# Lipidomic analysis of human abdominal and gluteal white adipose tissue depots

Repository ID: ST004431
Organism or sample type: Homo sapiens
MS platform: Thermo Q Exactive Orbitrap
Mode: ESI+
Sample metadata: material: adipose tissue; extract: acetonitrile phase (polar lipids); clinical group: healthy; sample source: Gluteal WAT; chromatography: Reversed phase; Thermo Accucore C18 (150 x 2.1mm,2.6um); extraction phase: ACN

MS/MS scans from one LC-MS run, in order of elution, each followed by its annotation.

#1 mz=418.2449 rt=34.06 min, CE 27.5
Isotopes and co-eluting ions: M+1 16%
dominant, 50-100%: m/z 90.9774; 201.1126 [C10H17O4+]
intermediate, 10-50%: m/z 89.0604 [C4H9O2+]; 96.9641; 111.0447 [C6H7O2+]; 129.0550 [C6H9O3+]; 133.0864 [C6H13O3+]; 135.1172 [C10H15+]; 147.0656 [C6H11O4+]; 171.1021 [C9H15O3+]; 183.1024 [C10H15O3+]; 220.9352; 342.9629
minor, 0-10%: m/z 83.0863 [C6H11+]; 101.0604 [C5H9O2+]; 177.1132 [C8H17O4+]; 279.1440 [C12H23O7+]; 300.9159
What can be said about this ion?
Ion formula C20H36NO8+; adduct and structure open. Estimated probability 0.99.

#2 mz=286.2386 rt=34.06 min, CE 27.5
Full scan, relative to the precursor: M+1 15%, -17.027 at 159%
dominant, 50-100%: m/z 65.9950; 251.2012 [C16H27O2+ loss of H2O + NH3]
intermediate, 10-50%: m/z 57.0707 [C4H9+]; 65.9969; 71.0863 [C5H11+]; 81.0707 [C6H9+]; 95.0863 [C7H11+]; 96.9629; 96.9656; 109.1018 [C8H13+]; 135.0807 [C9H11O+]; 141.1280 [C9H17O+]; 155.1434 [C10H19O+]; 205.1958 [C15H25+ loss of CH7NO3]; 215.1800 [C16H23+ loss of H9NO3]; 223.2062 [C15H27O+ loss of CH5NO2]; 226.1808 [C13H24NO2+ loss of C3H8O]; 269.2119 [C16H29O3+ loss of NH3]
Identity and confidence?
Ion formula C16H32NO3+; adduct and structure open. Estimated probability 0.98.

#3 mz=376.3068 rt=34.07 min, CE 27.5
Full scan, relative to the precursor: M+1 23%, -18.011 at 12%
dominant, 50-100%: m/z 66.0101 [C4H2O+•]; 135.1171 [C10H15+]
intermediate, 10-50%: m/z 66.0082; 83.0861 [C6H11+]; 89.0603; 90.9773; 95.0862 [C7H11+]; 96.9649; 97.0653 [C6H9O+]; 107.0862 [C8H11+]; 109.1017 [C8H13+]; 121.1013 [C9H13+]; 125.0965 [C8H13O+]; 151.0970 [C6H15O4+]; 153.1279 [C10H17O+]; 159.1597; 167.8457; 236.0854
Identity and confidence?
Ion formula C20H42NO5+; adduct and structure open. Estimated probability 0.91.
